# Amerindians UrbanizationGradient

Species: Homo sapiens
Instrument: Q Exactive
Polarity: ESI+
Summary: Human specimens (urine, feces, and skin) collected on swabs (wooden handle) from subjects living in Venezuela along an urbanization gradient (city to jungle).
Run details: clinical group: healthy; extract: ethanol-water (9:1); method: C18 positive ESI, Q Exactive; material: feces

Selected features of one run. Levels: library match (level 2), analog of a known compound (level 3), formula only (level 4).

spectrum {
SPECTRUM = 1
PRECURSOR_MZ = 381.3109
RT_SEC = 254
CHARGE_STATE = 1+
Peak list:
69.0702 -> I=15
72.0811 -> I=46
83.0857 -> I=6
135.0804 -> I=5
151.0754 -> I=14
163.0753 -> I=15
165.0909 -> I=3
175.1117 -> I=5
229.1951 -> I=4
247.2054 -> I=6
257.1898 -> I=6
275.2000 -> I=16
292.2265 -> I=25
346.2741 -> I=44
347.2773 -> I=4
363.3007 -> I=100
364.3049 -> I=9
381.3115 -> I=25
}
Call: C22H41N2O3+; most likely C22H40N2O3 as [M+H]+. No structure assigned. Confidence 0.95.
Peak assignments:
  69.0702 C5H9+
  72.0811 C4H10N+
  83.0857 C6H11+
  135.0804 C9H11O+
  151.0754 C9H11O2+
  163.0753 C10H11O2+
  175.1117 C12H15O+
  247.2054 C17H27O+
  292.2265 C18H30NO2+ (C4H11NO lost)
  346.2741 C22H36NO2+ (H2O + NH3 lost)
  363.3007 C22H39N2O2+ (H2O lost)
  381.3115 C22H41N2O3+ precursor

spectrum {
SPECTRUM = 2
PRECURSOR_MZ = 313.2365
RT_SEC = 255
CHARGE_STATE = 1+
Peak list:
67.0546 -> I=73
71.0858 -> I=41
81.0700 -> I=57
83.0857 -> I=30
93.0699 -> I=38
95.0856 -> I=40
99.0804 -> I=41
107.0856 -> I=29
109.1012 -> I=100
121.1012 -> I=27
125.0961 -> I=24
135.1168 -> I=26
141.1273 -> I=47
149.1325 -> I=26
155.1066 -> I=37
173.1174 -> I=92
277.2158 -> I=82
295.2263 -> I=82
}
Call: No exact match. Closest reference: FA 18:2;O3 ([M+H-H2O]+ 311.2217), shifted by +2.0157 (+H2). Ion formula C18H33O4+. The link is tentative.
Peak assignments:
  67.0546 C5H7+
  71.0858 C5H11+
  81.0700 C6H9+
  83.0857 C6H11+
  93.0699 C7H9+
  95.0856 C7H11+
  99.0804 C6H11O+
  107.0856 C8H11+
  109.1012 C8H13+
  125.0961 C8H13O+
  149.1325 C11H17+
  277.2158 C18H29O2+ (2 H2O lost)
  295.2263 C18H31O3+ (H2O lost)

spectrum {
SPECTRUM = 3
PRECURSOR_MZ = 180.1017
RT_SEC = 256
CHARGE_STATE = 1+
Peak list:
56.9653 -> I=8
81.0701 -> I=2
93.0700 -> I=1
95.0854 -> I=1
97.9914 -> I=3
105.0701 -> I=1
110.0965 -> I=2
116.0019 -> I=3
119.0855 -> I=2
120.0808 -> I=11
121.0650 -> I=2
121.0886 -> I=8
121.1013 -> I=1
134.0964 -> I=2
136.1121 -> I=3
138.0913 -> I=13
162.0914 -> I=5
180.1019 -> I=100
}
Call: Ion formula C10H14NO2+; adduct and structure open. Confidence 0.99.
Peak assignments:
  81.0701 C6H9+ (C4H5NO2 lost)
  93.0700 C7H9+ (C3H5NO2 lost)
  95.0854 C7H11+ (C3H3NO2 lost)
  105.0701 C8H9+ (C2H5NO2 lost)
  110.0965 C7H12N+ (C3H2O2 lost)
  119.0855 C9H11+ (CH3NO2 lost)
  120.0808 C8H10N+ (C2H4O2 lost)
  121.0650 C8H9O+ (C2H5NO lost)
  134.0964 C9H12N+ (CH2O2 lost)
  136.1121 C9H14N+ (CO2 lost)
  138.0913 C8H12NO+ (C2H2O lost)
  162.0914 C10H12NO+ (H2O lost)
  180.1019 C10H14NO2+ precursor

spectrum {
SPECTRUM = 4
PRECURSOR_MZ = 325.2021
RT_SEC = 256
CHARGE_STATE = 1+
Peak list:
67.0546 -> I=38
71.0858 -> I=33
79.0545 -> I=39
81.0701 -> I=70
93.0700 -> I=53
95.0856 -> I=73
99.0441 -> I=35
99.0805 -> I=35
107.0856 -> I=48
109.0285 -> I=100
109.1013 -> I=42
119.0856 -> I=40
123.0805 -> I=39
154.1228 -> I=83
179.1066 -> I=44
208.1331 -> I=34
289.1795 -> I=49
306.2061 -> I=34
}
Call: Ion formula C18H29O5+; adduct and structure open. Confidence 0.96.
Peak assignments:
  67.0546 C5H7+
  71.0858 C5H11+
  79.0545 C6H7+
  81.0701 C6H9+
  93.0700 C7H9+
  95.0856 C7H11+
  99.0441 C5H7O2+
  99.0805 C6H11O+
  107.0856 C8H11+
  109.0285 C6H5O2+
  109.1013 C8H13+
  119.0856 C9H11+
  123.0805 C8H11O+
  179.1066 C11H15O2+
  289.1795 C18H25O3+ (2 H2O lost)

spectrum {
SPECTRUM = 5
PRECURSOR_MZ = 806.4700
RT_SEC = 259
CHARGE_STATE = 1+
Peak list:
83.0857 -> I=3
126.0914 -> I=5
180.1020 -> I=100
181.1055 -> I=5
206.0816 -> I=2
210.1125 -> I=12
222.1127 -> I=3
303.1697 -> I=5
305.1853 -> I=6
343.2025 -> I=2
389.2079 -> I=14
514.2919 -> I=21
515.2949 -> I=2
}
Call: Unassigned.

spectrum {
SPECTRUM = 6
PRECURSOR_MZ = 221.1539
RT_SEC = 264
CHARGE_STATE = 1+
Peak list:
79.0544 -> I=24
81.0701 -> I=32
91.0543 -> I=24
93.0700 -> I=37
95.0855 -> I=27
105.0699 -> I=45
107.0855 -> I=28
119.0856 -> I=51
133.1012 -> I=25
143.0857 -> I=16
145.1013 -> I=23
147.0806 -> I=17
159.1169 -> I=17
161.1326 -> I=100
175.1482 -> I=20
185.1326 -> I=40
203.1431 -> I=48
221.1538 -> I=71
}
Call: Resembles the [M+H-H2O]+ spectrum of Walleminone (C=C1CC(O)C(O)C(C)C(=O)CC2C1CC2(C)C, m/z 235.1693); the precursor differs by -CH2. That gives C14H21O2+. The formula is firmer than the structure.
Peak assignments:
  79.0544 C6H7+
  81.0701 C6H9+
  91.0543 C7H7+
  93.0700 C7H9+
  95.0855 C7H11+
  105.0699 C8H9+
  107.0855 C8H11+
  119.0856 C9H11+
  133.1012 C10H13+ (C4H8O2 lost)
  143.0857 C11H11+ (C3H10O2 lost)
  145.1013 C11H13+ (C3H8O2 lost)
  147.0806 C10H11O+ (C4H10O lost)
  159.1169 C12H15+ (C2H6O2 lost)
  161.1326 C12H17+ (C2H4O2 lost)
  175.1482 C13H19+ (CH2O2 lost)
  185.1326 C14H17+ (2 H2O lost)
  203.1431 C14H19O+ (H2O lost)
  221.1538 C14H21O2+ precursor

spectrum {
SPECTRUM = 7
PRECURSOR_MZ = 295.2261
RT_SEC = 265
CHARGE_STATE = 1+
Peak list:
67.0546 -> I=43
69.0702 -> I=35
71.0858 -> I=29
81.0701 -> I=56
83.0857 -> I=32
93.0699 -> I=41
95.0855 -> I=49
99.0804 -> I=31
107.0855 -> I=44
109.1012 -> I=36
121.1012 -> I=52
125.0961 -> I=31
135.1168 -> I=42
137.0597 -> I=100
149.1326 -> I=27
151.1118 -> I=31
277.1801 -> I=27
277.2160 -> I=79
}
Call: Ion formula C18H31O3+; adduct and structure open. Confidence 1.00.
Peak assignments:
  67.0546 C5H7+
  69.0702 C5H9+
  71.0858 C5H11+
  81.0701 C6H9+
  83.0857 C6H11+
  93.0699 C7H9+
  95.0855 C7H11+
  99.0804 C6H11O+
  107.0855 C8H11+
  109.1012 C8H13+
  125.0961 C8H13O+
  137.0597 C8H9O2+
  149.1326 C11H17+
  151.1118 C10H15O+
  277.2160 C18H29O2+ (H2O lost)

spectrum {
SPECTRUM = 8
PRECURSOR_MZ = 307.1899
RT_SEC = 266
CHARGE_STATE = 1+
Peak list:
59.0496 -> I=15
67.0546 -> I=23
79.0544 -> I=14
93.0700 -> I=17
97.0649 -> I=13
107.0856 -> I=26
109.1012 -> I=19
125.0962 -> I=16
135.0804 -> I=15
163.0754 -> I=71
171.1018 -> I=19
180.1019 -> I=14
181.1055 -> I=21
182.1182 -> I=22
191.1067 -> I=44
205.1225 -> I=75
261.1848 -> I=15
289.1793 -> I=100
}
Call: Ion formula C18H27O4+; adduct and structure open. Confidence 1.00.
Peak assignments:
  59.0496 C3H7O+
  67.0546 C5H7+
  79.0544 C6H7+
  93.0700 C7H9+
  97.0649 C6H9O+
  107.0856 C8H11+
  109.1012 C8H13+
  125.0962 C8H13O+
  135.0804 C9H11O+
  163.0754 C10H11O2+
  171.1018 C9H15O3+
  191.1067 C12H15O2+
  205.1225 C13H17O2+
  261.1848 C17H25O2+ (CH2O2 lost)
  289.1793 C18H25O3+ (H2O lost)

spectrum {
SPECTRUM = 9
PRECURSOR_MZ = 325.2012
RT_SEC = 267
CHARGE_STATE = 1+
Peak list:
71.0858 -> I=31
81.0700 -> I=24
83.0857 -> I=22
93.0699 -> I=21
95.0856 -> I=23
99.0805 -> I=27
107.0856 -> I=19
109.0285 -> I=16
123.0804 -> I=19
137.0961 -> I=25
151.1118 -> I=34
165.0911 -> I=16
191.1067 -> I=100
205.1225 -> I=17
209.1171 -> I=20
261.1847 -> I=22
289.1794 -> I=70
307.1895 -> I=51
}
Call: Ion formula C18H29O5+; adduct and structure open. Confidence 0.99.
Peak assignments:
  71.0858 C5H11+
  81.0700 C6H9+
  83.0857 C6H11+
  93.0699 C7H9+
  95.0856 C7H11+
  99.0805 C6H11O+
  107.0856 C8H11+
  109.0285 C6H5O2+
  123.0804 C8H11O+
  137.0961 C9H13O+
  151.1118 C10H15O+
  165.0911 C10H13O2+
  191.1067 C12H15O2+
  205.1225 C13H17O2+
  209.1171 C12H17O3+
  261.1847 C17H25O2+ (CH2O2 + H2O lost)
  289.1794 C18H25O3+ (2 H2O lost)
  307.1895 C18H27O4+ (H2O lost)

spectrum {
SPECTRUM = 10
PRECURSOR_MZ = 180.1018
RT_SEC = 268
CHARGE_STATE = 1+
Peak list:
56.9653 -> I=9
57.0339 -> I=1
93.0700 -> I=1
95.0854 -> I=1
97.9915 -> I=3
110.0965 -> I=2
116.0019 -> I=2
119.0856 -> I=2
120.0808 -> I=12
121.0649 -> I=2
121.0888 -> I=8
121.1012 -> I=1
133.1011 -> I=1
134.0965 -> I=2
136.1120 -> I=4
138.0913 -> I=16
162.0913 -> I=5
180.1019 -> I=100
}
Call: Ion formula C10H14NO2+; adduct and structure open. Confidence 0.99.
Peak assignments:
  57.0339 C3H5O+
  93.0700 C7H9+ (C3H5NO2 lost)
  95.0854 C7H11+ (C3H3NO2 lost)
  110.0965 C7H12N+ (C3H2O2 lost)
  119.0856 C9H11+ (CH3NO2 lost)
  120.0808 C8H10N+ (C2H4O2 lost)
  121.0649 C8H9O+ (C2H5NO lost)
  134.0965 C9H12N+ (CH2O2 lost)
  136.1120 C9H14N+ (CO2 lost)
  138.0913 C8H12NO+ (C2H2O lost)
  162.0913 C10H12NO+ (H2O lost)
  180.1019 C10H14NO2+ precursor

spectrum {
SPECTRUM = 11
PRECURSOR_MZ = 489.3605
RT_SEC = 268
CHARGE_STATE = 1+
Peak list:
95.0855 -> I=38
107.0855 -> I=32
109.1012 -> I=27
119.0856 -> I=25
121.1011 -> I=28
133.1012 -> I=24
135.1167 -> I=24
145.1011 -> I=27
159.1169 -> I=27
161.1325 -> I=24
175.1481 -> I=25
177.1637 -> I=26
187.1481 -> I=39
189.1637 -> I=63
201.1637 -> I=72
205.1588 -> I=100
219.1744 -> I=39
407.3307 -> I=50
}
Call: euscaphic acid, CC1CCC2(C(=O)O)CCC3(C)C(=CCC4C5(C)CC(O)C(O)C(C)(C)C5CCC43C)C2C1(C)O or a close isomer (C30H48O5, [M+H]+). Class: Prenol lipids. Confidence 0.91.
Possible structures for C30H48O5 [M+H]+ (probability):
  euscaphic acid, CC1CCC2(C(=O)O)CCC3(C)C(=CCC4C5(C)CC(O)C(O)C(C)(C)C5CCC43C)C2C1(C)O (0.48)
  arjunic acid, CC1(C)CCC2(C(=O)O)CCC3(C)C(=CCC4C5(C)CC(O)C(O)C(C)(C)C5CCC43C)C2C1O (0.07)
  CC(C(=O)O)C1(O)CCC2C3=CCC4C5(C)CC(O)C(O)C(C)(C)C5CCC4(C)C3(C)CCC21C (0.04)
  CC1(C)CCC2(C(=O)O)CCC3(C)C(=CCC4C5(C)CC(O)C(O)C(C)(C)C5CCC43C)C2(O)C1 (0.04)
  something else (0.37)
Peak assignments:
  95.0855 C7H11+
  107.0855 C8H11+
  109.1012 C8H13+
  119.0856 C9H11+
  133.1012 C10H13+
  145.1011 C11H13+
  159.1169 C12H15+
  161.1325 C12H17+
  175.1481 C13H19+
  177.1637 C13H21+
  187.1481 C14H19+
  189.1637 C14H21+
  201.1637 C15H21+
  205.1588 C14H21O+
  219.1744 C15H23O+
  407.3307 C29H43O+ (CH6O4 lost)

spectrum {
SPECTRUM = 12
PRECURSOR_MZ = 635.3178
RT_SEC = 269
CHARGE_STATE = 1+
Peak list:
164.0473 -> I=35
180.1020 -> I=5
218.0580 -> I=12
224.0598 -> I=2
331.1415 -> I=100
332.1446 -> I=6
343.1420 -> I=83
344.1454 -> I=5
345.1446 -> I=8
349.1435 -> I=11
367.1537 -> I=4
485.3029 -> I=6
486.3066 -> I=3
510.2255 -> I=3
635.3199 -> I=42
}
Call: No annotation.

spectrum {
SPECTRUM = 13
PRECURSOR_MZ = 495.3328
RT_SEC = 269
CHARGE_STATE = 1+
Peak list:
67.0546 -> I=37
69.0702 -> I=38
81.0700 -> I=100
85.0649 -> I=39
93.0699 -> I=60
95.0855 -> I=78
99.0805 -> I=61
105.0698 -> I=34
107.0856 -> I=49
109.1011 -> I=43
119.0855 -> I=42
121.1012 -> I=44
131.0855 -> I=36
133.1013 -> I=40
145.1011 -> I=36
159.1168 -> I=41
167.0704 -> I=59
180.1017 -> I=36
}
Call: Ion formula C28H47O7+; adduct and structure open. Confidence 0.99.
Possible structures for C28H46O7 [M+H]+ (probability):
  Pladienolide A, CCC(O)C(C)C1OC1CC(C)C=CC=C(C)C1OC(=O)CC(O)CCC(C)(O)C(O)C=CC1C (0.10)
  CCC(O)C(C)C1OC1CC(C)C=CC=CC1OC(=O)C(C)C(O)CCC(C)(O)C(O)C=CC1C (0.07)
  CCC(O)C(C)C1OC1CC(C)(O)C=CC=C(C)C1OC(=O)CC(O)CCC(C)(O)CC=CC1C (0.04)
  CCC(O)C(C)C1OC1CC(C)C=CC=C(C)C1OC(=O)CC(O)CCC(C)(O)CCC(=O)C1C (0.03)
  something else (0.76)
Peak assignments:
  67.0546 C5H7+
  69.0702 C5H9+
  81.0700 C6H9+
  85.0649 C5H9O+
  93.0699 C7H9+
  95.0855 C7H11+
  99.0805 C6H11O+
  105.0698 C8H9+
  107.0856 C8H11+
  109.1011 C8H13+
  119.0855 C9H11+
  131.0855 C10H11+
  133.1013 C10H13+
  145.1011 C11H13+
  159.1168 C12H15+
  167.0704 C9H11O3+

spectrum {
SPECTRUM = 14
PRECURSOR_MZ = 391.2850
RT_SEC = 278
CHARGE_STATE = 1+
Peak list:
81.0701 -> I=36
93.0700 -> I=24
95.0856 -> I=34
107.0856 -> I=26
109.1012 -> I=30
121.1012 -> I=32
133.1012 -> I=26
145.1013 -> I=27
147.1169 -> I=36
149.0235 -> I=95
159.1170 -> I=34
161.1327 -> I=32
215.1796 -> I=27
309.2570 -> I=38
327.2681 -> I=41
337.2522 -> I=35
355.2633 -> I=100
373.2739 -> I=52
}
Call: Ion formula C24H39O4+; adduct and structure open. Class: Steroids and steroid derivatives. Confidence 1.00.
Peak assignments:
  81.0701 C6H9+
  93.0700 C7H9+
  95.0856 C7H11+
  107.0856 C8H11+
  109.1012 C8H13+
  133.1012 C10H13+
  145.1013 C11H13+
  147.1169 C11H15+
  149.0235 C8H5O3+
  159.1170 C12H15+
  161.1327 C12H17+
  215.1796 C16H23+
  309.2570 C23H33+ (CH6O4 lost)
  327.2681 C23H35O+ (CH2O2 + H2O lost)
  337.2522 C24H33O+ (3 H2O lost)
  355.2633 C24H35O2+ (2 H2O lost)
  373.2739 C24H37O3+ (H2O lost)

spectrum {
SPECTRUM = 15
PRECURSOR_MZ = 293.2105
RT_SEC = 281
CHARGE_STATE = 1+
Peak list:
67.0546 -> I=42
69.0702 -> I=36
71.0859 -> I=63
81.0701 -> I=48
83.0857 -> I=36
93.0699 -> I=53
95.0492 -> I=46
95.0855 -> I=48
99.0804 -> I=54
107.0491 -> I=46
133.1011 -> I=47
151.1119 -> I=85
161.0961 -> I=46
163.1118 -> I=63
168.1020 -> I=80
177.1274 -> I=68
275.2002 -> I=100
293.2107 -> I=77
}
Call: Ion formula C18H29O3+; adduct and structure open. Confidence 1.00.
Peak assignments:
  67.0546 C5H7+
  69.0702 C5H9+
  71.0859 C5H11+
  81.0701 C6H9+
  83.0857 C6H11+
  93.0699 C7H9+
  95.0492 C6H7O+
  95.0855 C7H11+
  99.0804 C6H11O+
  107.0491 C7H7O+
  133.1011 C10H13+
  151.1119 C10H15O+
  161.0961 C11H13O+
  163.1118 C11H15O+
  177.1274 C12H17O+
  275.2002 C18H27O2+ (H2O lost)
  293.2107 C18H29O3+ precursor

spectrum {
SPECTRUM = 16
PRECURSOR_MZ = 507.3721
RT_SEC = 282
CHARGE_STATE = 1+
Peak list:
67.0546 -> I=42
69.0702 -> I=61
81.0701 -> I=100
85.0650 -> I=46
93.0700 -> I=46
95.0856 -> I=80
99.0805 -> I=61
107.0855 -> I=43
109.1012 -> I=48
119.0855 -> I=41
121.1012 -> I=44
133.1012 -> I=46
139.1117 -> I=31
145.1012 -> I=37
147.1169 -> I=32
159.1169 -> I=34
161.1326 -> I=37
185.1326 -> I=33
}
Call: Ion formula C30H51O6+; adduct and structure open. Confidence 1.00.
Peak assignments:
  67.0546 C5H7+
  69.0702 C5H9+
  81.0701 C6H9+
  85.0650 C5H9O+
  93.0700 C7H9+
  95.0856 C7H11+
  99.0805 C6H11O+
  107.0855 C8H11+
  109.1012 C8H13+
  119.0855 C9H11+
  133.1012 C10H13+
  139.1117 C9H15O+
  145.1012 C11H13+
  147.1169 C11H15+
  159.1169 C12H15+
  161.1326 C12H17+
  185.1326 C14H17+

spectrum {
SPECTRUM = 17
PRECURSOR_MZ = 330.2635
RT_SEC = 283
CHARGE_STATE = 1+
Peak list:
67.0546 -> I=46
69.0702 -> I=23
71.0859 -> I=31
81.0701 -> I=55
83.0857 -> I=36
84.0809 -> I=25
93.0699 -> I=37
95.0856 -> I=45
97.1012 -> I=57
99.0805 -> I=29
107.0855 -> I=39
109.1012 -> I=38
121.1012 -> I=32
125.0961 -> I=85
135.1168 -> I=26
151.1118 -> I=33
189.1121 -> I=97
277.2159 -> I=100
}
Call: Ion formula C18H36NO4+; adduct and structure open. Class: Fatty Acyls. Confidence 1.00.
Peak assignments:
  67.0546 C5H7+
  69.0702 C5H9+
  71.0859 C5H11+
  81.0701 C6H9+
  83.0857 C6H11+
  93.0699 C7H9+
  95.0856 C7H11+
  97.1012 C7H13+
  99.0805 C6H11O+
  107.0855 C8H11+
  109.1012 C8H13+
  125.0961 C8H13O+
  151.1118 C10H15O+
  189.1121 C9H17O4+
  277.2159 C18H29O2+ (2 H2O + NH3 lost)

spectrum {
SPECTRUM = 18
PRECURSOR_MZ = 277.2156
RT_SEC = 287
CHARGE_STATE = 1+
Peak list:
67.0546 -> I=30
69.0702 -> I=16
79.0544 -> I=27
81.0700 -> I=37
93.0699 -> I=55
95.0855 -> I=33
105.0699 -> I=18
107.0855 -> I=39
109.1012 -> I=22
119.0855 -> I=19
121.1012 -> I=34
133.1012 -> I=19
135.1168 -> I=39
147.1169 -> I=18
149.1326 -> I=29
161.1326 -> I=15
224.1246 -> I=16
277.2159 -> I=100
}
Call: Ion formula C18H29O2+; adduct and structure open. Confidence 1.00.
Peak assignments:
  67.0546 C5H7+
  69.0702 C5H9+
  79.0544 C6H7+
  81.0700 C6H9+
  93.0699 C7H9+
  95.0855 C7H11+
  105.0699 C8H9+
  107.0855 C8H11+
  109.1012 C8H13+
  119.0855 C9H11+
  133.1012 C10H13+
  147.1169 C11H15+
  149.1326 C11H17+
  161.1326 C12H17+
  277.2159 C18H29O2+ precursor

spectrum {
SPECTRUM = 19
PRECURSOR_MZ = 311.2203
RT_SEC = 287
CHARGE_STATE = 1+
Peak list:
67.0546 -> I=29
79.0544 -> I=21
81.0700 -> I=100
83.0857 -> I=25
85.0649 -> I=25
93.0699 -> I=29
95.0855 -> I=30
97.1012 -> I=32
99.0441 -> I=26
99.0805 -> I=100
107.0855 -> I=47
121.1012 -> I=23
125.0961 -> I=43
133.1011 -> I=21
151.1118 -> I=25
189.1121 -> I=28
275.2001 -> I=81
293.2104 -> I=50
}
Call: Ion formula C18H31O4+; adduct and structure open. Confidence 1.00.
Peak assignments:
  67.0546 C5H7+
  79.0544 C6H7+
  81.0700 C6H9+
  83.0857 C6H11+
  85.0649 C5H9O+
  93.0699 C7H9+
  95.0855 C7H11+
  97.1012 C7H13+
  99.0441 C5H7O2+
  99.0805 C6H11O+
  107.0855 C8H11+
  125.0961 C8H13O+
  133.1011 C10H13+
  151.1118 C10H15O+
  189.1121 C9H17O4+
  275.2001 C18H27O2+ (2 H2O lost)
  293.2104 C18H29O3+ (H2O lost)

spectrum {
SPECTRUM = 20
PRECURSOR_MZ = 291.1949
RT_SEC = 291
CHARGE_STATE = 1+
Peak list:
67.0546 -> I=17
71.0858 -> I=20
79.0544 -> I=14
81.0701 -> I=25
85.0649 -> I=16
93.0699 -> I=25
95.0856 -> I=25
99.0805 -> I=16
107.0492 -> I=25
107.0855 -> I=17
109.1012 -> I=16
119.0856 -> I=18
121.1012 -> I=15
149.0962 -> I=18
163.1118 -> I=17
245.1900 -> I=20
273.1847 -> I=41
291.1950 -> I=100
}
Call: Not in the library, but it fragments like FA 18:4 offset by +13.9793 = +O -H2. Likely C18H26O3, observed as [M+H]+. Reads as CH2 oxidized to a carbonyl. The link is tentative.
Peak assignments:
  67.0546 C5H7+
  71.0858 C5H11+
  79.0544 C6H7+
  81.0701 C6H9+
  85.0649 C5H9O+
  93.0699 C7H9+
  95.0856 C7H11+
  99.0805 C6H11O+
  107.0492 C7H7O+
  107.0855 C8H11+
  109.1012 C8H13+
  119.0856 C9H11+
  149.0962 C10H13O+
  163.1118 C11H15O+
  273.1847 C18H25O2+ (H2O lost)
  291.1950 C18H27O3+ precursor

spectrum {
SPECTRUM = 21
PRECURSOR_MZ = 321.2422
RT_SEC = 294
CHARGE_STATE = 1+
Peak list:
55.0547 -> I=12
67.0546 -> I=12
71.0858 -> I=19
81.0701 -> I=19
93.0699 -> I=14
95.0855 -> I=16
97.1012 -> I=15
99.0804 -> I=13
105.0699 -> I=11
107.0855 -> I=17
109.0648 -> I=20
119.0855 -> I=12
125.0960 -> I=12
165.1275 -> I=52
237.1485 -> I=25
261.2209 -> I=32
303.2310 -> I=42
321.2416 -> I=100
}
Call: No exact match. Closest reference: 8-hydroxy-8-(3-octyloxiran-2-yl)octanoic acid, CCCCCCCCC1OC1C(O)CCCCCCC(=O)O ([M+H-2H2O]+ 279.2319), shifted by +42.0106 (+C2H2O). Ion formula C20H33O3+. The link is tentative.
Peak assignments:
  55.0547 C4H7+
  67.0546 C5H7+
  71.0858 C5H11+
  81.0701 C6H9+
  93.0699 C7H9+
  95.0855 C7H11+
  97.1012 C7H13+
  99.0804 C6H11O+
  105.0699 C8H9+
  107.0855 C8H11+
  109.0648 C7H9O+
  119.0855 C9H11+
  125.0960 C8H13O+
  165.1275 C11H17O+
  237.1485 C14H21O3+ (C6H12 lost)
  261.2209 C18H29O+ (C2H4O2 lost)
  303.2310 C20H31O2+ (H2O lost)
  321.2416 C20H33O3+ precursor

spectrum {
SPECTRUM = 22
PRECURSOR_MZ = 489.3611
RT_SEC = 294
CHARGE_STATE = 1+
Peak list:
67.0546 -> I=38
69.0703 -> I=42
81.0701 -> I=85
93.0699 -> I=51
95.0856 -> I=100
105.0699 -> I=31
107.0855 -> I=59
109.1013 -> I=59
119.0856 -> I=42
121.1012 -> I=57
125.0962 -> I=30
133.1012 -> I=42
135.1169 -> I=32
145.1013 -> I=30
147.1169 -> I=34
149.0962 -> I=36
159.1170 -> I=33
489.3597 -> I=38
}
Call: Ion formula C30H49O5+; adduct and structure open. Confidence 0.99.
Peak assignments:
  67.0546 C5H7+
  69.0703 C5H9+
  81.0701 C6H9+
  93.0699 C7H9+
  95.0856 C7H11+
  105.0699 C8H9+
  107.0855 C8H11+
  109.1013 C8H13+
  119.0856 C9H11+
  125.0962 C8H13O+
  133.1012 C10H13+
  145.1013 C11H13+
  147.1169 C11H15+
  149.0962 C10H13O+
  159.1170 C12H15+
  489.3597 C30H49O5+ precursor

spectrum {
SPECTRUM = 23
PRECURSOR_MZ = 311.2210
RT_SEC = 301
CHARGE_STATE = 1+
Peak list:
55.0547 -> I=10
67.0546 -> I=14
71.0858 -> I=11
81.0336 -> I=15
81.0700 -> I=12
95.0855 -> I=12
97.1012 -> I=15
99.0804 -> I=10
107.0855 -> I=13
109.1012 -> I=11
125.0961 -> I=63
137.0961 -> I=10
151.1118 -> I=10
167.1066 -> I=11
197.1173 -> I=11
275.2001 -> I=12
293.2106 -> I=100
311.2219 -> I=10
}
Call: Ion formula C18H31O4+; adduct and structure open. Confidence 1.00.
Peak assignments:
  55.0547 C4H7+
  67.0546 C5H7+
  71.0858 C5H11+
  81.0336 C5H5O+
  81.0700 C6H9+
  95.0855 C7H11+
  97.1012 C7H13+
  99.0804 C6H11O+
  107.0855 C8H11+
  109.1012 C8H13+
  125.0961 C8H13O+
  137.0961 C9H13O+
  151.1118 C10H15O+
  167.1066 C10H15O2+
  197.1173 C11H17O3+
  275.2001 C18H27O2+ (2 H2O lost)
  293.2106 C18H29O3+ (H2O lost)
  311.2219 C18H31O4+ precursor

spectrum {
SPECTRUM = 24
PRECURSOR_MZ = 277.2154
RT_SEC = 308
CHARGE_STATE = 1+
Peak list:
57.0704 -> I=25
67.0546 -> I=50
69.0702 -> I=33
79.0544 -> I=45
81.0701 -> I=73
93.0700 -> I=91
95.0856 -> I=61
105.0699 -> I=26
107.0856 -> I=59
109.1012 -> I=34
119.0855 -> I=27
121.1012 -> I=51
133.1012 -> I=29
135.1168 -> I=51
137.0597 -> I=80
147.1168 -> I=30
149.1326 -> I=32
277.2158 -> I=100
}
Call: Ion formula C18H29O2+; adduct and structure open. Class: Fatty Acyls. Confidence 1.00.
Peak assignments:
  57.0704 C4H9+
  67.0546 C5H7+
  69.0702 C5H9+
  79.0544 C6H7+
  81.0701 C6H9+
  93.0700 C7H9+
  95.0856 C7H11+
  105.0699 C8H9+
  107.0856 C8H11+
  109.1012 C8H13+
  119.0855 C9H11+
  133.1012 C10H13+
  137.0597 C8H9O2+
  147.1168 C11H15+
  149.1326 C11H17+
  277.2158 C18H29O2+ precursor

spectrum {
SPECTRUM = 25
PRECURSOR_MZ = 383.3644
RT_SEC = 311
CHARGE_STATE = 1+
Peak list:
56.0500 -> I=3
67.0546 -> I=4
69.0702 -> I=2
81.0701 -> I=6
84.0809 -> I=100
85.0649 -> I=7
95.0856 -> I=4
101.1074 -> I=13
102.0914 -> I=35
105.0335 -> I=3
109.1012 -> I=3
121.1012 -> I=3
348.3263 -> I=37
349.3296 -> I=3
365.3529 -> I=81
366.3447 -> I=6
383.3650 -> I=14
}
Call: C23H47N2O2+; most likely C23H46N2O2 as [M+H]+. No structure assigned. Confidence 0.91.
Peak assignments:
  81.0701 C6H9+
  84.0809 C5H10N+
  85.0649 C5H9O+
  95.0856 C7H11+
  101.1074 C5H13N2+
  102.0914 C5H12NO+
  348.3263 C23H42NO+ (H2O + NH3 lost)
  365.3529 C23H45N2O+ (H2O lost)
  383.3650 C23H47N2O2+ precursor

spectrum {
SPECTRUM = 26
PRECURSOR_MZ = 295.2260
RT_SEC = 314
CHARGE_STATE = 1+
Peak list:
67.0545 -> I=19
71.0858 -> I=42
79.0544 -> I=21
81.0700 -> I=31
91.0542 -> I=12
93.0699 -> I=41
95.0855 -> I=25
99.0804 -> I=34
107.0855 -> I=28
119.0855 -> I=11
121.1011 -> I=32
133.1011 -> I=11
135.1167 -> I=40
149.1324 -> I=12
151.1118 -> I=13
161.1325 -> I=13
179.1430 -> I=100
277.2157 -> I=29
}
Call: FA 18:3;O, C18H30O3, [M+H]+ (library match). Class: fatty acid.
Peak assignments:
  67.0545 C5H7+
  71.0858 C5H11+
  79.0544 C6H7+
  81.0700 C6H9+
  91.0542 C7H7+
  93.0699 C7H9+
  95.0855 C7H11+
  99.0804 C6H11O+
  107.0855 C8H11+
  119.0855 C9H11+
  133.1011 C10H13+
  149.1324 C11H17+
  151.1118 C10H15O+
  161.1325 C12H17+
  179.1430 C12H19O+
  277.2157 C18H29O2+ (H2O lost)

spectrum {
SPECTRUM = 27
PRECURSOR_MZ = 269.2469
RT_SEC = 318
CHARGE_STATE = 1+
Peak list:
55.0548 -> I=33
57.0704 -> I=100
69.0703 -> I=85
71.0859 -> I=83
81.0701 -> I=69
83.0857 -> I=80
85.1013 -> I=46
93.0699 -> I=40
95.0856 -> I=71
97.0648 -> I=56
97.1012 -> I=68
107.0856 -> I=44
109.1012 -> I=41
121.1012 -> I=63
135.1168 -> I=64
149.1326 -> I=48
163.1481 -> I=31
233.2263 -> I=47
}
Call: Ion formula C17H33O2+; adduct and structure open. Class: Fatty Acyls. Confidence 1.00.
Possible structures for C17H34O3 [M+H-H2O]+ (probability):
  methyl 7-hydroxyhexadecanoate, CCCCCCCCCC(O)CCCCCC(=O)OC (0.07)
  methyl 10-hydroxyhexadecanoate, CCCCCCC(O)CCCCCCCCC(=O)OC (0.07)
  methyl 8-hydroxyhexadecanoate, CCCCCCCCC(O)CCCCCCC(=O)OC (0.06)
  methyl 6-hydroxyhexadecanoate, CCCCCCCCCCC(O)CCCCC(=O)OC (0.05)
  methyl 9-hydroxyhexadecanoate, CCCCCCCC(O)CCCCCCCC(=O)OC (0.03)
  something else (0.72)
Peak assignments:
  55.0548 C4H7+
  57.0704 C4H9+
  69.0703 C5H9+
  71.0859 C5H11+
  81.0701 C6H9+
  83.0857 C6H11+
  85.1013 C6H13+
  93.0699 C7H9+
  95.0856 C7H11+
  97.0648 C6H9O+
  97.1012 C7H13+
  107.0856 C8H11+
  109.1012 C8H13+
  233.2263 C17H29+ (2 H2O lost)

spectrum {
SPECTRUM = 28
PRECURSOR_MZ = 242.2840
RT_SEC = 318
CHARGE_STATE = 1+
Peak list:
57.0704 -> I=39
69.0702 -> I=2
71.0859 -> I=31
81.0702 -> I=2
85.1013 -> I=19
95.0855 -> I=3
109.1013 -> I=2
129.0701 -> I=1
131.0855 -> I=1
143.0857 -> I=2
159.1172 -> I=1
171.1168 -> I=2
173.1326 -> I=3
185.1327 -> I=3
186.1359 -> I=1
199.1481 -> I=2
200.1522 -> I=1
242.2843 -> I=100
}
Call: Ion formula C16H36N+; adduct and structure open. Class: Organonitrogen compounds. Confidence 1.00.
Peak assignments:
  57.0704 C4H9+
  69.0702 C5H9+
  71.0859 C5H11+
  85.1013 C6H13+
  242.2843 C16H36N+ precursor

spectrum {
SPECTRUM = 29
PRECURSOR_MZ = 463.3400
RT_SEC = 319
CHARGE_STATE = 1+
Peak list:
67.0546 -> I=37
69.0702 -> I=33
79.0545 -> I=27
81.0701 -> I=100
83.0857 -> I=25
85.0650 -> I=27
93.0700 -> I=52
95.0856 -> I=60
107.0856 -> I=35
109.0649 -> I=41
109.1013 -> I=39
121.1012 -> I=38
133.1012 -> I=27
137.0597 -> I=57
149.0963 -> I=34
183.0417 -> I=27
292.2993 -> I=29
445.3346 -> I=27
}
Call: Ion formula C28H47O5+; adduct and structure open. Confidence 0.95.
Peak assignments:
  67.0546 C5H7+
  69.0702 C5H9+
  79.0545 C6H7+
  81.0701 C6H9+
  83.0857 C6H11+
  85.0650 C5H9O+
  93.0700 C7H9+
  95.0856 C7H11+
  107.0856 C8H11+
  109.0649 C7H9O+
  109.1013 C8H13+
  133.1012 C10H13+
  137.0597 C8H9O2+
  149.0963 C10H13O+
  445.3346 C28H45O4+ (H2O lost)
